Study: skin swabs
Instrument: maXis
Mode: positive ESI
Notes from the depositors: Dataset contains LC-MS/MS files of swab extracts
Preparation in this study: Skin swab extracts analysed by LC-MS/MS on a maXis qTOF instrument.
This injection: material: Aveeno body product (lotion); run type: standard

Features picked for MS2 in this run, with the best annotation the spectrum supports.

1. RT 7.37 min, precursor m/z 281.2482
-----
83.091 / 12
95.086 / 13 [C7H11+]
97.102 / 27 [C7H13+]
99.080 / 17 [C6H11O+]
107.088 / 10
109.099 / 39 [C8H13+]
111.117 / 32 [C8H15+]
123.119 / 17
147.115 / 21 [C11H15+]
149.133 / 12 [C11H17+]
151.115 / 12
161.132 / 31
163.150 / 11
165.130 / 13
165.166 / 19
171.141 / 16
179.145 / 17
181.159 / 21 [C12H21O+]
183.139 / 11 [C11H19O2+ (C7H14 lost)]
189.171 / 12
207.172 / 17 [C14H23O+ (C4H10O lost)]
219.208 / 11
221.228 / 16 [C16H29+ (C2H4O2 lost)]
225.180 / 11
245.224 / 50 [C18H29+ (2 H2O lost)]
246.223 / 10
263.236 / 100 [C18H31O+ (H2O lost)]
281.249 / 44 [precursor]
-----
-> The ion is C18H33O2+.

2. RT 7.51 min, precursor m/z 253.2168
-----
81.071 / 17 [C6H9+]
83.086 / 22 [C6H11+]
85.101 / 11 [C6H13+]
95.087 / 28 [C7H11+]
97.101 / 44 [C7H13+]
99.081 / 41 [C6H11O+]
101.096 / 20 [C6H13O+]
109.102 / 31 [C8H13+]
111.117 / 24 [C8H15+]
113.097 / 31 [C7H13O+]
123.120 / 18
125.132 / 11 [C9H17+]
133.102 / 11 [C10H13+]
137.099 / 15
137.130 / 14 [C10H17+]
139.111 / 12 [C9H15O+]
151.109 / 12
151.144 / 14
153.125 / 14
155.108 / 12 [C9H15O2+ (C7H14 lost)]
189.165 / 10 [C14H21+ (C2H8O2 lost)]
207.211 / 63 [C15H27+ (CH2O2 lost)]
208.215 / 17
217.193 / 38 [C16H25+ (2 H2O lost)]
225.223 / 45 [C15H29O+ (CO lost)]
226.225 / 19
235.205 / 33 [C16H27O+ (H2O lost)]
253.215 / 100 [precursor]
-----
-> The ion is C16H29O2+.

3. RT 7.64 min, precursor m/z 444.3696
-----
152.109 / 2
170.116 / 5 [C9H16NO2+]
188.128 / 100 [C9H18NO3+]
189.133 / 12
206.139 / 23 [C9H20NO4+]
239.236 / 2
444.368 / 57 [precursor]
-----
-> Likely formula C25H49NO5 ([M+H]+, ion C25H50NO5+). Likely class: Fatty Acyls.
Chance of each structure for C25H49NO5 [M+H]+: CCCCCCCCCCCCCCCC(=O)OCCCNC(=O)C(O)C(C)(C)CO (in silico) 0.21 | CCCCCCCCCCCCCCCC(=O)OCC(C)(C)C(O)C(=O)NCCCO 0.06 | other 0.73

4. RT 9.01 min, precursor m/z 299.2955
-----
89.057 / 4
97.103 / 5 [C7H13+]
129.096 / 7
167.140 / 3
201.183 / 6 [C12H25O2+ (C7H14 lost)]
257.249 / 100 [C16H33O2+ (C3H6 lost)]
258.252 / 20
280.261 / 3
-----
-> Likely formula C19H38O2 ([M+H]+, ion C19H39O2+). Likely class: Fatty Acyls.
Chance of each structure for C19H38O2 [M+H]+: Isopropyl palmitate, CCCCCCCCCCCCCCCC(=O)OC(C)C 0.52 | Propyl palmitate, CCCCCCCCCCCCCCCC(=O)OCCC 0.05 | other 0.43
